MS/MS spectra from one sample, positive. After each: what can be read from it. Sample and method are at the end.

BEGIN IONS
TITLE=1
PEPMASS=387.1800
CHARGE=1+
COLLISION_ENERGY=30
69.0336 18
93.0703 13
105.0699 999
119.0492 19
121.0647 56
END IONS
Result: Composition C22H27O6+; not identified further. Confidence 0.99. RT 915 s.

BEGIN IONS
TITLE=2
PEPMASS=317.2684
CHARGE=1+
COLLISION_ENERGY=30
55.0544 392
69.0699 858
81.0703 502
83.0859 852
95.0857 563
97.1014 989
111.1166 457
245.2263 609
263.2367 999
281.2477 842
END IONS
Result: C18H37O4+; most likely C18H36O4 as [M+H]+. No structure assigned. Likely class: Fatty Acyls. Confidence 0.94. RT 913 s.

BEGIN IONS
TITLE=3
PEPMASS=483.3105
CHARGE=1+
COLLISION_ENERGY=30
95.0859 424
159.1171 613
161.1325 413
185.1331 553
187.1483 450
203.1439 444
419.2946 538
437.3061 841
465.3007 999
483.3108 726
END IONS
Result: Composition C30H43O5+; not identified further. Confidence 0.99. RT 922 s.

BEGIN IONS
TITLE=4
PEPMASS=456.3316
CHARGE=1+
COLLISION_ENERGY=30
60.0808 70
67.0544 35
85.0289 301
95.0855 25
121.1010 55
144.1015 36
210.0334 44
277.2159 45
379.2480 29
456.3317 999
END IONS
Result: Level 3: CAR 18:2;O2 | C25H45NO6 | [M+H]+. RT 914 s.

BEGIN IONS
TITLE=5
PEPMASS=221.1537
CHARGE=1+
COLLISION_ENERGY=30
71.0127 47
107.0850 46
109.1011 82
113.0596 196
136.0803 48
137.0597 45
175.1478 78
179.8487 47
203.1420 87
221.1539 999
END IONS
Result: Composition C14H21O2+; not identified further. Confidence 0.98. RT 924 s.
Structure candidates for C14H20O2 [M+H]+, most likely first: 0.14 Benquoine, CC1CCCC=CCCC=CC=CC(=O)O1 | 0.04 CC1(C)C2CCCC2C23CCCC12C(=O)O3 | 0.82 none of these

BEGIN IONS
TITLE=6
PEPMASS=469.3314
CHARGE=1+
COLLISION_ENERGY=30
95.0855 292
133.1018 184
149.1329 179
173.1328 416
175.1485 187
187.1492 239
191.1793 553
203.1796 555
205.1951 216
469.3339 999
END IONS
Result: Composition C30H45O4+; not identified further. Confidence 1.00. RT 919 s.

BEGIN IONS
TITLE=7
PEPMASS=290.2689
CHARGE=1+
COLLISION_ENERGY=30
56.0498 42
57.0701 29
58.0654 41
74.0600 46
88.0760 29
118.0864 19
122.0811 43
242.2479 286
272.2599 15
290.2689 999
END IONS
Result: Assigned ions: 242.2479 C15H32NO+, 122.0811 C4H12NO3+, 74.0600 C3H8NO+. Composition C16H36NO3+; not identified further. Likely class: Organonitrogen compounds. Confidence 0.99. RT 911 s.

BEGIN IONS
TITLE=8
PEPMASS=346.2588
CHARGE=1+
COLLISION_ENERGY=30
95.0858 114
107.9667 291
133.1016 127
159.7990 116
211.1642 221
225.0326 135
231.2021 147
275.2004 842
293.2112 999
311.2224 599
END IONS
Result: C18H36NO5+; most likely C18H32O5 as [M+NH4]+. No structure assigned. Confidence 0.96. RT 920 s.

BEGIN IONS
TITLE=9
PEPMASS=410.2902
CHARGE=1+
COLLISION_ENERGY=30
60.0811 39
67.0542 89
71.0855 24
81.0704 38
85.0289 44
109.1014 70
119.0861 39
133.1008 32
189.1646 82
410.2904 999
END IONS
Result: Fragments are those of a acylcarnitine. Mass fits CAR 16:3;O, C23H39NO5, as [M+H]+. RT 925 s.

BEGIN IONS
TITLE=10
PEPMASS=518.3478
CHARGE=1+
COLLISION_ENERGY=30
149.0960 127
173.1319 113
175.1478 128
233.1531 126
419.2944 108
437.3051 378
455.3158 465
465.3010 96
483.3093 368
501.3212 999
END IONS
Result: Peaks explained: 501.3212 C30H45O6+, 455.3158 C29H43O4+, 437.3051 C29H41O3+. Composition C30H48NO6+; not identified further. Confidence 1.00. RT 921 s.

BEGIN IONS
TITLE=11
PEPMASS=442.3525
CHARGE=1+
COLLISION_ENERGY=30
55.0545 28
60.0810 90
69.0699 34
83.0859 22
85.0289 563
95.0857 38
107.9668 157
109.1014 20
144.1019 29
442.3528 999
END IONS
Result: Fragments are those of a acylcarnitine. Mass fits CAR 18:1;O, C25H47NO5, as [M+H]+. RT 927 s.

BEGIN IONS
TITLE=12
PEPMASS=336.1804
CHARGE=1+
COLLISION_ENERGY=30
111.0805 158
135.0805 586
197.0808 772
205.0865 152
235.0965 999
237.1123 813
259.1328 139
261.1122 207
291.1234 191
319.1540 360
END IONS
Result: Main product ions: 237.1123 C13H17O4+, 235.0965 C13H15O4+, 197.0808 C10H13O4+. C18H26NO5+; most likely C18H22O5 as [M+NH4]+. No structure assigned. Confidence 0.86. RT 925 s.
Structure candidates for C18H22O5 [M+NH4]+, most likely first: 0.11 COc1c(O)c(C)c2c(c1OC)OC(C)(CC=CC(C)=O)C=C2 (in silico) | 0.89 none of these

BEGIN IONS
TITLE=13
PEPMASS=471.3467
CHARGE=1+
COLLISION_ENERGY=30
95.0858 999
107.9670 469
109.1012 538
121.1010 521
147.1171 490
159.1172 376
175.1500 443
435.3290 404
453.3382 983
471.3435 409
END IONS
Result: Composition C30H47O4+; not identified further. Confidence 0.98. RT 924 s.
Structure candidates for C30H46O4 [M+H]+, most likely first: 0.14 Kadsuracoccinic acid C, C=C(C)C1CCC2C(=CCC3(C)C(C(C)CCC=C(C)C(=O)O)CCC23C)C1(C)CCC(=O)O | 0.06 7-Oxo-ganoderic acid Z, CC(=CCCC(C)C1CCC2(C)C3=C(CCC12C)C1(C)CCC(O)C(C)(C)C1CC3=O)C(=O)O | 0.04 C=C(CO)C1CCC2C3(C)CCC(C(C)CCC=C(C)C=O)C3(C)CCC23CC13CCC(=O)O | 0.76 none of these

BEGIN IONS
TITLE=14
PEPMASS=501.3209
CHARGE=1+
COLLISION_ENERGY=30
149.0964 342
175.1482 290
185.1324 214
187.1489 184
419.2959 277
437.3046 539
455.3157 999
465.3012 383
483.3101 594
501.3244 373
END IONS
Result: Fragments: 483.3101 C30H43O5+, 465.3012 C30H41O4+, 455.3157 C29H43O4+, 437.3046 C29H41O3+, 175.1482 C13H19+, 149.0964 C10H13O+. Composition C30H45O6+; not identified further. Confidence 1.00. RT 921 s.

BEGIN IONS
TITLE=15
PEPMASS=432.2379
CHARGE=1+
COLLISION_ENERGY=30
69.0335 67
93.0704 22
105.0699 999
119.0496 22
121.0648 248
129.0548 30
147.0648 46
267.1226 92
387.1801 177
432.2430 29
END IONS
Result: Best ion formula, uncertain: C24H34NO6+. Confidence 0.85. RT 914 s.

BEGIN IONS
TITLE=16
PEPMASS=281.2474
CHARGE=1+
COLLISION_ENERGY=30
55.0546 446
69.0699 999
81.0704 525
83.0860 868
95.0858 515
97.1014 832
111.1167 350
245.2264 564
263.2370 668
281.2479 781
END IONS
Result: Composition C18H33O2+; not identified further. Confidence 1.00. RT 913 s.

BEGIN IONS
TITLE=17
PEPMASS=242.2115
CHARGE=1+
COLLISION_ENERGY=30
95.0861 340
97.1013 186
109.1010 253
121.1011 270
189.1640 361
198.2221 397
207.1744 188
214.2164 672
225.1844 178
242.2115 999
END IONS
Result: Composition C14H28NO2+; not identified further. Confidence 0.99. RT 923 s.

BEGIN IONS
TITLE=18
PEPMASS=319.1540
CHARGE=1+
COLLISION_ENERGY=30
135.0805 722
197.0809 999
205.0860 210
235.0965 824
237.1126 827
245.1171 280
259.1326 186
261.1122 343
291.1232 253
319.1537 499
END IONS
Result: Main product ions: 237.1126 C13H17O4+, 235.0965 C13H15O4+, 197.0809 C10H13O4+, 135.0805 C9H11O+. Composition C18H23O5+; not identified further. Confidence 0.92. RT 925 s.

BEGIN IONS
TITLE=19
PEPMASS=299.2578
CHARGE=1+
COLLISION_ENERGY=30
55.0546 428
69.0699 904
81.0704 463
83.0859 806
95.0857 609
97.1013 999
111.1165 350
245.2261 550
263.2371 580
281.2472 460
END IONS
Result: Composition C18H35O3+; not identified further. Confidence 1.00. RT 913 s.

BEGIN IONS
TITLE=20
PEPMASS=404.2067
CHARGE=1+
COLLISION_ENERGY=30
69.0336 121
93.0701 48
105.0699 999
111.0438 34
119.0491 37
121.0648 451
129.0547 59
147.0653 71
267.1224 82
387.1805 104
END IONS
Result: C22H30NO6+; most likely C22H26O6 as [M+NH4]+. No structure assigned. Confidence 0.98. RT 915 s.
Structure candidates for C22H26O6 [M+NH4]+, most likely first: 0.47 Cc1ccc(C2OC3COC(c4ccc(C)cc4)OC3C(C(O)CO)O2)cc1 | 0.09 Cc1ccc(C2OCC(C(O)C(O)C3COC(c4ccc(C)cc4)O3)O2)cc1 | 0.04 Cc1ccccc1C1OC2COC(c3ccccc3C)OC2C(C(O)CO)O1 | 0.03 Cc1ccc(C2OCC(C3OC(c4ccc(C)cc4)OC3C(O)CO)O2)cc1 | 0.37 none of these

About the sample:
Mass spectrometer: Thermo Q Exactive Orbitrap
Study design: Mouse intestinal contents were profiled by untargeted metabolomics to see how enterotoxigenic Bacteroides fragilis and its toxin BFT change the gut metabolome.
Run type: pooled QC
Sample: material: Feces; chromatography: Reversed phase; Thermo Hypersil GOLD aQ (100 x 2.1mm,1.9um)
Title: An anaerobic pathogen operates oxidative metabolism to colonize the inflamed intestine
